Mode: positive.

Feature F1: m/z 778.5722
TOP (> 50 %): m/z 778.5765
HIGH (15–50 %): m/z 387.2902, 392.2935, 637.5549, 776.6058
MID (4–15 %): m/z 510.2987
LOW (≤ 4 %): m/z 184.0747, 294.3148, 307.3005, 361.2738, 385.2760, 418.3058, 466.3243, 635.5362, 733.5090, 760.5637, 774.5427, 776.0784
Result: Ion formula C45H81NO7P+; adduct and structure open. Retention 437 s.
Peak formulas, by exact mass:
- 184.0747 = C5H15NO4P+
- 307.3005 = C21H39O+
- 385.2760 = C25H37O3+
- 387.2902 = C25H39O3+
- 392.2935 = C20H43NO4P+
- 510.2987 = C27H45NO6P+
- 760.5637 = C45H79NO6P+ (H2O lost)
- 778.5765 = C45H81NO7P+ precursor

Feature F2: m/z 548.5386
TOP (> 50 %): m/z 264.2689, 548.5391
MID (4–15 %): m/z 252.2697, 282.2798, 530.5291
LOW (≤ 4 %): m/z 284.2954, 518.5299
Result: Ion formula C36H70NO2+; adduct and structure open. Likely class: Sphingolipids. Retention 441 s.
Peak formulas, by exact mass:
- 252.2697 = C17H34N+
- 264.2689 = C18H34N+
- 282.2798 = C18H36NO+
- 518.5299 = C35H68NO+ (CH2O lost)
- 530.5291 = C36H68NO+ (H2O lost)
- 548.5391 = C36H70NO2+ precursor

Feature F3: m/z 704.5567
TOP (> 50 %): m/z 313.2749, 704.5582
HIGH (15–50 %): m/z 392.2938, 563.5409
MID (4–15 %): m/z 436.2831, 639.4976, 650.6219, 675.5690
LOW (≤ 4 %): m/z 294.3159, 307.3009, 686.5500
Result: Ion formula C39H79NO7P+; adduct and structure open. Likely class: Glycerophospholipids. Retention 450 s.
Peak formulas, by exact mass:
- 307.3009 = C21H39O+
- 313.2749 = C19H37O3+
- 392.2938 = C20H43NO4P+
- 436.2831 = C21H43NO6P+
- 563.5409 = C37H71O3+
- 639.4976 = C37H70NO5P+•
- 686.5500 = C39H77NO6P+ (H2O lost)
- 704.5582 = C39H79NO7P+ precursor

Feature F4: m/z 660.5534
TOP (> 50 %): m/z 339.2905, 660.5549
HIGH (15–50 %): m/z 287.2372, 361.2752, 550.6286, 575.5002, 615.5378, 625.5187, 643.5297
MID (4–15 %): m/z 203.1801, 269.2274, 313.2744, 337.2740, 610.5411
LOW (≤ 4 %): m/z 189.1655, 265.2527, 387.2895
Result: Fragments are those of a diacylglycerol. Mass fits DG 18:1_20:4, C41H70O5, as [M+NH4]+. Retention 455 s.
Peak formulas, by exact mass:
- 203.1801 = C15H23+
- 269.2274 = C20H29+
- 287.2372 = C20H31O+
- 313.2744 = C19H37O3+
- 337.2740 = C21H37O3+
- 339.2905 = C21H39O3+
- 361.2752 = C23H37O3+
- 610.5411 = C37H72NO5+ (C4H2 lost)
- 615.5378 = C40H71O4+ (CH3NO lost)
- 625.5187 = C41H69O4+ (H2O + NH3 lost)
- 643.5297 = C41H71O5+ (NH3 lost)
- 660.5549 = C41H74NO5+ precursor

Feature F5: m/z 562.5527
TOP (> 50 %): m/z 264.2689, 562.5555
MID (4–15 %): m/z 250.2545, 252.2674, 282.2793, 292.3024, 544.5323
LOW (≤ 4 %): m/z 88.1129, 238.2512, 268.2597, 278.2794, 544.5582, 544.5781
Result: Ion formula C37H72NO2+; adduct and structure open. Retention 462 s.
Peak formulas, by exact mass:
- 250.2545 = C17H32N+
- 264.2689 = C18H34N+
- 282.2793 = C18H36NO+
- 292.3024 = C20H38N+
- 562.5555 = C37H72NO2+ precursor

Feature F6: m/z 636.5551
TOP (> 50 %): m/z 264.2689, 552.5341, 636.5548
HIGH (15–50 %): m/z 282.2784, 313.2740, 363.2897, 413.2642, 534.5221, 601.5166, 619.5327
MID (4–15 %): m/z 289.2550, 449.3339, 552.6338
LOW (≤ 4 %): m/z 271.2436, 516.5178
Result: Ion formula C39H74NO5+; adduct and structure open. Retention 465 s.
Peak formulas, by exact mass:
- 264.2689 = C18H34N+
- 282.2784 = C18H36NO+
- 289.2550 = C20H33O+
- 313.2740 = C19H37O3+
- 363.2897 = C23H39O3+
- 552.5341 = C35H70NO3+ (C4H4O2 lost)
- 619.5327 = C39H71O5+ (NH3 lost)
- 636.5548 = C39H74NO5+ precursor

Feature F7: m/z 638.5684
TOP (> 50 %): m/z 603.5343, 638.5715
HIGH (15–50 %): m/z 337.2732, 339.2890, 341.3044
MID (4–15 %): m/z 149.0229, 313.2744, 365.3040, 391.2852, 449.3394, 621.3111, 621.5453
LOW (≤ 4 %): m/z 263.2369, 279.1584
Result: [M+NH4]+ of DG 36:2, C39H72O5 (rule-based lipid annotation). Retention 482 s.
Peak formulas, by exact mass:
- 149.0229 = C8H5O3+
- 313.2744 = C19H37O3+
- 337.2732 = C21H37O3+
- 339.2890 = C21H39O3+
- 341.3044 = C21H41O3+
- 365.3040 = C23H41O3+
- 603.5343 = C39H71O4+ (H2O + NH3 lost)
- 621.5453 = C39H73O5+ (NH3 lost)
- 638.5715 = C39H76NO5+ precursor

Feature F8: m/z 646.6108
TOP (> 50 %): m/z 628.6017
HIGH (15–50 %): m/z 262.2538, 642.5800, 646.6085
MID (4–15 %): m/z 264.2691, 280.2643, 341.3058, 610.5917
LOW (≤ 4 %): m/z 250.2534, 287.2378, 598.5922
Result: Ion C42H80NO3+, likely [M+H]+ of C42H79NO3; structure open. Likely class: Sphingolipids. Retention 483 s.
Peak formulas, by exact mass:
- 262.2538 = C18H32N+
- 264.2691 = C18H34N+
- 280.2643 = C18H34NO+
- 341.3058 = C21H41O3+
- 610.5917 = C42H76NO+ (2 H2O lost)
- 628.6017 = C42H78NO2+ (H2O lost)
- 646.6085 = C42H80NO3+ precursor

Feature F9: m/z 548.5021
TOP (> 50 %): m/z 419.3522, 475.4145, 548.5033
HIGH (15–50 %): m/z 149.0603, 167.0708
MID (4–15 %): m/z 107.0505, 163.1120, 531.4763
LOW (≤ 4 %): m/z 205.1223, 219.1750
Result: Ion formula C35H66NO3+; adduct and structure open. Retention 487 s.
Peak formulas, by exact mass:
- 107.0505 = C7H7O+
- 149.0603 = C9H9O2+
- 163.1120 = C11H15O+
- 167.0708 = C9H11O3+
- 419.3522 = C27H47O3+
- 475.4145 = C31H55O3+ (C4H11N lost)
- 531.4763 = C35H63O3+ (NH3 lost)
- 548.5033 = C35H66NO3+ precursor

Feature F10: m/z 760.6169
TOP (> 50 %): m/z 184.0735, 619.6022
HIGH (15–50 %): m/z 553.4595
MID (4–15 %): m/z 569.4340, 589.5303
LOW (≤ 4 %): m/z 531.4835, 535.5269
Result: Ion formula C43H87NO7P+; adduct and structure open. Likely class: Glycerophospholipids. Retention 490 s.
Peak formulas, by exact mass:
- 184.0735 = C5H15NO4P+
- 553.4595 = C30H66O6P+
- 619.6022 = C41H79O3+

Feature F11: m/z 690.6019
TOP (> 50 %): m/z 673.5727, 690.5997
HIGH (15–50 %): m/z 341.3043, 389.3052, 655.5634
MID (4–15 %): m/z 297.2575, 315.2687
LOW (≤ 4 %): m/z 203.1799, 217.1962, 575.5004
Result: Fragments are those of a diacylglycerol. Mass fits DG 18:0_22:4, C43H76O5, as [M+NH4]+. Double-bond positions are not determined. Retention 502 s.
Peak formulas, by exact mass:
- 297.2575 = C22H33+
- 315.2687 = C22H35O+
- 341.3043 = C21H41O3+
- 389.3052 = C25H41O3+
- 690.5997 = C43H80NO5+ precursor

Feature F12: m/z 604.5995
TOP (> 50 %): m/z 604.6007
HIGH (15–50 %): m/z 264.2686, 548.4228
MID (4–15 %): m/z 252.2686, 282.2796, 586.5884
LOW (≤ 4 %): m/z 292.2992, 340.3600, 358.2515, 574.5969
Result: Ion formula C40H78NO2+; adduct and structure open. Likely class: Sphingolipids. Retention 505 s.
Peak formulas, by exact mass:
- 252.2686 = C17H34N+
- 264.2686 = C18H34N+
- 282.2796 = C18H36NO+
- 292.2992 = C20H38N+
- 574.5969 = C39H76NO+ (CH2O lost)
- 604.6007 = C40H78NO2+ precursor

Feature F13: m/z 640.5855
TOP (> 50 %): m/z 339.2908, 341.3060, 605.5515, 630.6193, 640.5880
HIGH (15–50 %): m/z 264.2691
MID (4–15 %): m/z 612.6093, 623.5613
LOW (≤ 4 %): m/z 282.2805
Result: Head-group and chain ions give diacylglycerol: DG 18:0_18:1, C39H74O5, [M+NH4]+. Chain lengths come from the fragments; sn-positions and double-bond positions are open. Retention 506 s.
Peak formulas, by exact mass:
- 264.2691 = C18H34N+
- 339.2908 = C21H39O3+
- 341.3060 = C21H41O3+
- 605.5515 = C39H73O4+ (H2O + NH3 lost)
- 623.5613 = C39H75O5+ (NH3 lost)
- 640.5880 = C39H78NO5+ precursor

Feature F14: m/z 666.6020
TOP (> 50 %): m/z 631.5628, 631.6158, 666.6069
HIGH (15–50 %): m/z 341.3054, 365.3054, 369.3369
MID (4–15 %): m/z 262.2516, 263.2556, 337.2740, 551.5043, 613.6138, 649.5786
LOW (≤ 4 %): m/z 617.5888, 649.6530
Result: Lipid: DG 38:2 (C41H76O5, [M+NH4]+). Retention 512 s.
Peak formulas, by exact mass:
- 337.2740 = C21H37O3+
- 341.3054 = C21H41O3+
- 365.3054 = C23H41O3+
- 369.3369 = C23H45O3+
- 551.5043 = C35H67O4+
- 649.5786 = C41H77O5+ (NH3 lost)
- 666.6069 = C41H80NO5+ precursor

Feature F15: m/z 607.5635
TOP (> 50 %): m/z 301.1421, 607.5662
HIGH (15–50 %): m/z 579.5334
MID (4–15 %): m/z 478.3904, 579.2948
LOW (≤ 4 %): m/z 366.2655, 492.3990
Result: Unknown. Retention 531 s.

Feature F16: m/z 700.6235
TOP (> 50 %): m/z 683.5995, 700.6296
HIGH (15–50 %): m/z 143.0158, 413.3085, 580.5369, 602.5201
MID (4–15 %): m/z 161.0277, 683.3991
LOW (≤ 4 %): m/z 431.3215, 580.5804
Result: Ion formula C42H86NO4S+; adduct and structure open. Retention 596 s.
Peak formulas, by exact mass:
- 143.0158 = C6H7O2S+
- 161.0277 = C6H9O3S+
- 602.5201 = C35H72NO4S+ (C7H14 lost)
- 683.5995 = C42H83O4S+ (NH3 lost)
- 700.6296 = C42H86NO4S+ precursor

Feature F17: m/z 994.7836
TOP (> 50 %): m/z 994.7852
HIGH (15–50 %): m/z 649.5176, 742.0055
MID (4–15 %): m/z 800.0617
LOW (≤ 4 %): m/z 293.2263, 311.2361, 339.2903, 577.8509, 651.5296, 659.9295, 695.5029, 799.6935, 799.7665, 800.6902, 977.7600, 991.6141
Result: Level 3: TG 62:13 | C65H100O6 | [M+NH4]+. Sum composition; the individual chains are not resolved. Retention 600 s.
Peak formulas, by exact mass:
- 311.2361 = C22H31O+
- 339.2903 = C21H39O3+
- 649.5176 = C43H69O4+
- 695.5029 = C47H67O4+
- 977.7600 = C65H101O6+ (NH3 lost)
- 994.7852 = C65H104NO6+ precursor

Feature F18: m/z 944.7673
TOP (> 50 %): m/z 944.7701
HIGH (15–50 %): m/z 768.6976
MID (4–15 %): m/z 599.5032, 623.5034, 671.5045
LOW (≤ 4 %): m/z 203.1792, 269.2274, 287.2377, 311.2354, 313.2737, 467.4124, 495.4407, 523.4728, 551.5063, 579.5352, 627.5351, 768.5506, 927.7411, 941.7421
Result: [M+NH4]+ of TG 58:10, C61H98O6 (rule-based lipid annotation). Retention 603 s.
Peak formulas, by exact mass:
- 203.1792 = C15H23+
- 269.2274 = C20H29+
- 287.2377 = C20H31O+
- 313.2737 = C19H37O3+
- 467.4124 = C29H55O4+
- 495.4407 = C31H59O4+
- 523.4728 = C33H63O4+
- 551.5063 = C35H67O4+
- 579.5352 = C37H71O4+
- 599.5032 = C39H67O4+
- 623.5034 = C41H67O4+
- 627.5351 = C41H71O4+
- 671.5045 = C45H67O4+
- 768.6976 = C51H92O4+•
- 927.7411 = C61H99O6+ (NH3 lost)
- 944.7701 = C61H102NO6+ precursor

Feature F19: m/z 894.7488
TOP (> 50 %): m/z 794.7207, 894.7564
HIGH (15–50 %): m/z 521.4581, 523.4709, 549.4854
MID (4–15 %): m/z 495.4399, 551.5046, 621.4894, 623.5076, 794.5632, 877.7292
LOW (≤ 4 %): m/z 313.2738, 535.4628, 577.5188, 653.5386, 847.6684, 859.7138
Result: Ion formula C57H100NO6+; adduct and structure open. Likely class: Glycerolipids. Retention 605 s.
Peak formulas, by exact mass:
- 495.4399 = C31H59O4+
- 521.4581 = C33H61O4+
- 523.4709 = C33H63O4+
- 551.5046 = C35H67O4+
- 577.5188 = C37H69O4+
- 621.4894 = C41H65O4+
- 623.5076 = C41H67O4+
- 794.7207 = C56H92NO+
- 877.7292 = C57H97O6+ (NH3 lost)
- 894.7564 = C57H100NO6+ precursor

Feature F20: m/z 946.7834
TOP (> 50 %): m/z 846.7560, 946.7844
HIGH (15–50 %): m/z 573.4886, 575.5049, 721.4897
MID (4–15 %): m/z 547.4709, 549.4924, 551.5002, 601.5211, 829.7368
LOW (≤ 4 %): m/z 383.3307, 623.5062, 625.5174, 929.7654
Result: Ion formula C61H104NO6+; adduct and structure open. Likely class: Glycerolipids. Retention 611 s.
Peak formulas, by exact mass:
- 547.4709 = C35H63O4+
- 573.4886 = C37H65O4+
- 575.5049 = C37H67O4+
- 601.5211 = C39H69O4+
- 946.7844 = C61H104NO6+ precursor

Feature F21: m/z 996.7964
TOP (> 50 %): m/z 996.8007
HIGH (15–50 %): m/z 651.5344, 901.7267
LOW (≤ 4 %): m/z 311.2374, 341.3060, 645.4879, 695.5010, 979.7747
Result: Lipid: TG 62:12 (C65H102O6, [M+NH4]+). Retention 613 s.
Peak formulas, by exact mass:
- 651.5344 = C43H71O4+
- 901.7267 = C59H97O6+ (C6H9N lost)
- 979.7747 = C65H103O6+ (NH3 lost)
- 996.8007 = C65H106NO6+ precursor

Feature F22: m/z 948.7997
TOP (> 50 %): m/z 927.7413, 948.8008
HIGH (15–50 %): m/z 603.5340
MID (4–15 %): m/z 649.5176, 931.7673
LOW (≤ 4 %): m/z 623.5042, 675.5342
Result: Level 3: TG 58:8 | C61H102O6 | [M+NH4]+. Retention 616 s.
Peak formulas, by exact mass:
- 603.5340 = C39H71O4+
- 649.5176 = C43H69O4+
- 948.8008 = C61H106NO6+ precursor

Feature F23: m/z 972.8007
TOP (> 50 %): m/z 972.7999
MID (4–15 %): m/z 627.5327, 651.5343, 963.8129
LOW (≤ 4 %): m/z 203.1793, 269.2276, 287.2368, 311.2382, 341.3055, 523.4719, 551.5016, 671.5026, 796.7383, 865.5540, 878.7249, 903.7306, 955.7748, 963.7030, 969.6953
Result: Lipid: TG 60:10 (C63H102O6, [M+NH4]+). Retention 619 s.
Peak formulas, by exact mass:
- 203.1793 = C15H23+
- 269.2276 = C20H29+
- 287.2368 = C20H31O+
- 311.2382 = C22H31O+
- 341.3055 = C21H41O3+
- 651.5343 = C43H71O4+
- 671.5026 = C45H67O4+
- 878.7249 = C56H96NO6+ (C7H10 lost)
- 955.7748 = C63H103O6+ (NH3 lost)
- 972.7999 = C63H106NO6+ precursor

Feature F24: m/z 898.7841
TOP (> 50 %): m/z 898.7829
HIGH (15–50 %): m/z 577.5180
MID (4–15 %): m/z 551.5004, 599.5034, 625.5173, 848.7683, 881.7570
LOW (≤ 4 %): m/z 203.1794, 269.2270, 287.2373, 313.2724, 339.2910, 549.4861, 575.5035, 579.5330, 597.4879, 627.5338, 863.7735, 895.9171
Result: Ion formula C57H104NO6+; adduct and structure open. Retention 620 s.
Peak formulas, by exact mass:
- 203.1794 = C15H23+
- 269.2270 = C20H29+
- 287.2373 = C20H31O+
- 339.2910 = C21H39O3+
- 549.4861 = C35H65O4+
- 575.5035 = C37H67O4+
- 577.5180 = C37H69O4+
- 579.5330 = C37H71O4+
- 599.5034 = C39H67O4+
- 625.5173 = C41H69O4+
- 848.7683 = C53H102NO6+ (C4H2 lost)
- 863.7735 = C57H101NO4+•
- 881.7570 = C57H101O6+ (NH3 lost)
- 898.7829 = C57H104NO6+ precursor

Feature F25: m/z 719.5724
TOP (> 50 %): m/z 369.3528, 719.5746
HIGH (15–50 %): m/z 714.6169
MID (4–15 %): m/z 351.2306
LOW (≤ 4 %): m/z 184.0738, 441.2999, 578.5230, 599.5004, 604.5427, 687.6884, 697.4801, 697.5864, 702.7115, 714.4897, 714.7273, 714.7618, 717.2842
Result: [M+Na]+ of CE 22:6, C49H76O2. Another ion of the same compound would help confirm this. Retention 631 s.
Peak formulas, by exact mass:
- 351.2306 = C22H32NaO2+
- 719.5746 = C49H76NaO2+ precursor

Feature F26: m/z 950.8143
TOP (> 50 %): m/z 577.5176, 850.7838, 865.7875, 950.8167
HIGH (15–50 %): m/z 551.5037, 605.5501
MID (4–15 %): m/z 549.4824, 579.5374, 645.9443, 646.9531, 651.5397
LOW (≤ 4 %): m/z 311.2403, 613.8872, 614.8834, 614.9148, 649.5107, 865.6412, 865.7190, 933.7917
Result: Ion formula C61H108NO6+; adduct and structure open. Retention 633 s.
Peak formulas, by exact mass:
- 551.5037 = C35H67O4+
- 577.5176 = C37H69O4+
- 579.5374 = C37H71O4+
- 605.5501 = C39H73O4+
- 651.5397 = C43H71O4+
- 950.8167 = C61H108NO6+ precursor

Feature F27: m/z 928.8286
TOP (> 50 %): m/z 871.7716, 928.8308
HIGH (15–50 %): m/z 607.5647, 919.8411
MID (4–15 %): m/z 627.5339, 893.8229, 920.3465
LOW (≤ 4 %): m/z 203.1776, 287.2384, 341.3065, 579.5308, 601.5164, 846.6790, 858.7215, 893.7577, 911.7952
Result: triacylglycerol; TG 56:4; C59H106O6; [M+NH4]+. Retention 649 s.
Peak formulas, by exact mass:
- 607.5647 = C39H75O4+
- 627.5339 = C41H71O4+
- 893.8229 = C59H107NO4+•
- 928.8308 = C59H110NO6+ precursor

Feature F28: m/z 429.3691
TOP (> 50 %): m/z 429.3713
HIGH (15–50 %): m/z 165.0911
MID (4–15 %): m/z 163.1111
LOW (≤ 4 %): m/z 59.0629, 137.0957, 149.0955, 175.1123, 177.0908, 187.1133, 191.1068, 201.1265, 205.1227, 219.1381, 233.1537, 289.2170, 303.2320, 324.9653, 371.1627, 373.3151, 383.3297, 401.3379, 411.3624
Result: Ion formula C29H49O2+; adduct and structure open. Likely class: Prenol lipids. Retention 692 s.
Peak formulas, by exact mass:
- 165.0911 = C10H13O2+
- 175.1123 = C12H15O+
- 177.0908 = C11H13O2+
- 187.1133 = C13H15O+
- 191.1068 = C12H15O2+
- 205.1227 = C13H17O2+
- 219.1381 = C14H19O2+
- 233.1537 = C15H21O2+
- 289.2170 = C19H29O2+
- 303.2320 = C20H31O2+
- 411.3624 = C29H47O+ (H2O lost)
- 429.3713 = C29H49O2+ precursor
Ranked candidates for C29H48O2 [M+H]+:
- Cc1c(C)c2c(c(C)c1O)CCC(C)(C=CCC(C)CCCC(C)CCCC(C)C)O2: 26%
- something else: 74%

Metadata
Species: Mus musculus
Genotype: ABCA1/ABCG1 double knockout, macrophage specific (LysM Cre)
Time: 1 year old
Method: QTOF positive mode
Sex: female
Material: retinal tissue
Project: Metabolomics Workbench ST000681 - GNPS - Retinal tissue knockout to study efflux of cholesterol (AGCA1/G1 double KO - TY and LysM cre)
